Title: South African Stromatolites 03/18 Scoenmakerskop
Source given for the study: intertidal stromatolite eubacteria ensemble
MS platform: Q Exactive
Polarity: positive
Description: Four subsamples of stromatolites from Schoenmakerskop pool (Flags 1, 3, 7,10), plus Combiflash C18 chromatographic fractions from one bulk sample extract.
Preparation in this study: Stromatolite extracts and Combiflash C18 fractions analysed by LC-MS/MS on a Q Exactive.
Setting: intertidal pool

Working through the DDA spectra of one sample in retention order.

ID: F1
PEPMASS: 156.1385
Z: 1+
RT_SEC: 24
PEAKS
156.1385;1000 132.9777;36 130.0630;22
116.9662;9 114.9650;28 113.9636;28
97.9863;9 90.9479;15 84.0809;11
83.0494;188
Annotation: The ion is C9H18NO+.
Peaks:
  83.0494 C5H7O+ (C4H11N lost)
  84.0809 C5H10N+ (C4H8O lost)
  156.1385 C9H18NO+ (precursor)

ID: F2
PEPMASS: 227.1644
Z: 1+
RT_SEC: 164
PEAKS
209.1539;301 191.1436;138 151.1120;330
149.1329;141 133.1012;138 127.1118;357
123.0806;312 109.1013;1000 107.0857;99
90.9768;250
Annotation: Ion C13H23O3+, likely [M+H]+ of C13H22O3; structure open.
Peaks:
  107.0857 C8H11+ (C5H12O3 lost)
  109.1013 C8H13+ (C5H10O3 lost)
  123.0806 C8H11O+ (C5H12O2 lost)
  127.1118 C8H15O+ (C5H8O2 lost)
  133.1012 C10H13+ (C3H10O3 lost)
  149.1329 C11H17+ (C2H6O3 lost)
  151.1120 C10H15O+ (C3H8O2 lost)
  191.1436 C13H19O+ (2 H2O lost)
  209.1539 C13H21O2+ (H2O lost)
Structure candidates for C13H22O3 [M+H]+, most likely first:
  14% 6,6-dimethyl-2,5,10-undecanetrione, CC(=O)CCCC(C)(C)C(=O)CCC(C)=O
  86% none of these

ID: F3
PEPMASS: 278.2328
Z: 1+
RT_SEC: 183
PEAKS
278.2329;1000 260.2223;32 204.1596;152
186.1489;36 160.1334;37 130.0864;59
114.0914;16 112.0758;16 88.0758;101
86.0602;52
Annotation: Ion C14H32NO4+, likely [M+H]+ of C14H31NO4; structure open.
Peaks:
  86.0602 C4H8NO+ (C10H24O3 lost)
  88.0758 C4H10NO+ (C10H22O3 lost)
  112.0758 C6H10NO+ (C8H22O3 lost)
  114.0914 C6H12NO+ (C8H20O3 lost)
  130.0864 C6H12NO2+ (C8H20O2 lost)
  160.1334 C8H18NO2+ (C6H14O2 lost)
  204.1596 C10H22NO3+ (C4H10O lost)
  260.2223 C14H30NO3+ (H2O lost)
  278.2329 C14H32NO4+ (precursor)
Structure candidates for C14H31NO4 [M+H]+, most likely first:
  44% 1-butoxy-3-[(3-butoxy-2-hydroxypropyl)amino]propan-2-ol, CCCCOCC(O)CNCC(O)COCCCC
  56% none of these

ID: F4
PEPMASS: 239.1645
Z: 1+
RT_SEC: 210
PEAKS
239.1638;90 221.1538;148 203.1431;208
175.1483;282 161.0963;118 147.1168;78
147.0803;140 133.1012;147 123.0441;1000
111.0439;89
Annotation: The ion is C14H23O3+.
Peaks:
  111.0439 C6H7O2+ (C8H16O lost)
  123.0441 C7H7O2+ (C7H16O lost)
  133.1012 C10H13+ (C4H10O3 lost)
  147.1168 C11H15+ (C3H8O3 lost)
  161.0963 C11H13O+ (C3H10O2 lost)
  175.1483 C13H19+ (CH2O2 + H2O lost)
  203.1431 C14H19O+ (2 H2O lost)
  221.1538 C14H21O2+ (H2O lost)
  239.1638 C14H23O3+ (precursor)

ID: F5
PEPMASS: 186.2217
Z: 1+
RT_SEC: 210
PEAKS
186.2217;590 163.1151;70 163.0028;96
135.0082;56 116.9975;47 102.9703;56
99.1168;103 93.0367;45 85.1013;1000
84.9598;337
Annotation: The ion is C12H28N+. Likely class: Organonitrogen compounds.
Peaks:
  85.1013 C6H13+ (C6H15N lost)
  99.1168 C7H15+ (C5H13N lost)
  186.2217 C12H28N+ (precursor)

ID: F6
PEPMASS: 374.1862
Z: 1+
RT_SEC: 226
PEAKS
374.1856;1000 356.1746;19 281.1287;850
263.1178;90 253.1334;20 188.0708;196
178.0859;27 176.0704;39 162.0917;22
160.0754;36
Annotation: Ion C23H24N3O2+, likely [M+H]+ of C23H23N3O2; structure open.
Peaks:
  160.0754 C10H10NO+
  176.0704 C10H10NO2+ (C13H14N2 lost)
  188.0708 C11H10NO2+ (C12H14N2 lost)
  263.1178 C17H15N2O+ (C6H9NO lost)
  281.1287 C17H17N2O2+ (C6H7N lost)
  374.1856 C23H24N3O2+ (precursor)
Structure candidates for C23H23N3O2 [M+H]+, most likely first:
  7% CC1=C(C(=O)Nc2ccccc2)C(c2cccc(N)c2)C2=C(CCCC2=O)N1 (in silico)
  3% CC1=C(C(=O)Nc2ccccc2)C(c2ccc(N)cc2)C2=C(CCCC2=O)N1 (in silico)
  90% none of these

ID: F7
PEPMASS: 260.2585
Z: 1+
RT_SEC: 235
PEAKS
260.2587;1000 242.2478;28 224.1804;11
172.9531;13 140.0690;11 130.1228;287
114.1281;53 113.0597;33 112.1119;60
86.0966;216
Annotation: Ion C15H34NO2+, likely [M+H]+ of C15H33NO2; structure open.
Peaks:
  86.0966 C5H12N+ (C10H22O2 lost)
  112.1119 C7H14N+ (C8H20O2 lost)
  114.1281 C7H16N+ (C8H18O2 lost)
  130.1228 C7H16NO+ (C8H18O lost)
  242.2478 C15H32NO+ (H2O lost)
  260.2587 C15H34NO2+ (precursor)
Structure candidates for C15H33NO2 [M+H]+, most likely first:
  16% 1-(2-methylpropylamino)-3-octoxypropan-2-ol, CCCCCCCCOCC(O)CNCC(C)C
  7% 1-(butylamino)-3-octoxypropan-2-ol, CCCCCCCCOCC(O)CNCCCC
  7% 1-(diethylamino)-3-octoxypropan-2-ol, CCCCCCCCOCC(O)CN(CC)CC
  5% 1-(butylamino)-3-(2-ethylhexoxy)propan-2-ol, CCCCNCC(O)COCC(CC)CCCC
  65% none of these

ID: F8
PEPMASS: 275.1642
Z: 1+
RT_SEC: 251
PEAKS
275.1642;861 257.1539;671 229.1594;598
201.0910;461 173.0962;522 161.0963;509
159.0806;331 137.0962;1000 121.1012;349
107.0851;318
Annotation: Ion C17H23O3+, likely [M+H]+ of C17H22O3; structure open. Likely class: Prenol lipids.
Peaks:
  107.0851 C8H11+ (C9H12O3 lost)
  121.1012 C9H13+ (C8H10O3 lost)
  137.0962 C9H13O+ (C8H10O2 lost)
  159.0806 C11H11O+ (C6H12O2 lost)
  161.0963 C11H13O+ (C6H10O2 lost)
  173.0962 C12H13O+ (C5H10O2 lost)
  201.0910 C13H13O2+ (C4H10O lost)
  229.1594 C16H21O+ (CH2O2 lost)
  257.1539 C17H21O2+ (H2O lost)
  275.1642 C17H23O3+ (precursor)
Structure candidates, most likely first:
  45% CC(C=CC1=C(C)C(=O)CCC1(C)C)=CC=CC(=O)O as [M+H]+
  5% CCC1=C(C)C(O)(C=CC(C)=CC(=O)O)C(C)(C)CC1=O as [M+H-H2O]+
  4% CC1=C(C=CC=CC2=CC(=O)OC2O)C(C)(C)CCC1 as [M+H]+
  46% none of these

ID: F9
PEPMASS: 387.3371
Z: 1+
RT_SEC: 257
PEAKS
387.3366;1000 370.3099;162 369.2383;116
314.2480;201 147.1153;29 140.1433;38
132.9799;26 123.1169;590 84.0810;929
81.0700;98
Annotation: The ion is C25H43N2O+.
Peaks:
  81.0700 C6H9+
  84.0810 C5H10N+
  123.1169 C9H15+
  140.1433 C9H18N+
  314.2480 C21H32NO+ (C4H11N lost)
  370.3099 C25H40NO+ (NH3 lost)
  387.3366 C25H43N2O+ (precursor)

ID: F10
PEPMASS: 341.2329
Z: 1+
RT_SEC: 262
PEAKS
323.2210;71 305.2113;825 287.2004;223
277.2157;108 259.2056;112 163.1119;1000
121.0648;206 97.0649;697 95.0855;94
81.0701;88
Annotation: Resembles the [M+H-H2O]+ spectrum of FA 18:2;O3 (m/z 311.2217); the precursor differs by +CH2O. 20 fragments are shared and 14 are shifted. That gives C19H33O5+. Treat the relationship as a lead only.
Peaks:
  81.0701 C6H9+
  95.0855 C7H11+
  97.0649 C6H9O+
  121.0648 C8H9O+
  163.1119 C11H15O+ (C8H18O4 lost)
  259.2056 C18H27O+ (CH6O4 lost)
  287.2004 C19H27O2+ (3 H2O lost)
  305.2113 C19H29O3+ (2 H2O lost)
  323.2210 C19H31O4+ (H2O lost)

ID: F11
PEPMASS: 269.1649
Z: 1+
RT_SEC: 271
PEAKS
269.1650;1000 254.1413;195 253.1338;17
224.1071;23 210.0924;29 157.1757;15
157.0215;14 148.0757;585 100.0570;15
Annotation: Neutral formula C17H20N2O ([M+H]+); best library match Michler`s ketone, SMILES c1(N(C)C)ccc(C(=O)c2ccc(N(C)C)cc2)cc1.
Peaks:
  148.0757 C9H10NO+ (*C(=O)c1ccc(N(C)C)cc1)
  210.0924 C14H12NO+ (C3H9N lost)
  224.1071 C15H14NO+ (C2H7N lost)
  253.1338 C16H17N2O+ (CH4 lost)
  254.1413 C16H18N2O+•
  269.1650 C17H21N2O+ (precursor)

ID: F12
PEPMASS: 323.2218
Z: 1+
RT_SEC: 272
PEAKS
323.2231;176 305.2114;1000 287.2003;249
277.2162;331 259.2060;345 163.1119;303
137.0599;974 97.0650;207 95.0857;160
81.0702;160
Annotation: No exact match. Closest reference: FA 18:2;O3 ([M+H-2H2O]+ 293.2111), shifted by +30.0106 (+CH2O). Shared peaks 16, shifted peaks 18. That gives C19H31O4+. Treat the relationship as a lead only.
Peaks:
  81.0702 C6H9+
  95.0857 C7H11+
  97.0650 C6H9O+
  137.0599 C8H9O2+ (C11H22O2 lost)
  163.1119 C11H15O+ (C8H16O3 lost)
  259.2060 C18H27O+ (CH2O2 + H2O lost)
  277.2162 C18H29O2+ (CH2O2 lost)
  287.2003 C19H27O2+ (2 H2O lost)
  305.2114 C19H29O3+ (H2O lost)
  323.2231 C19H31O4+ (precursor)
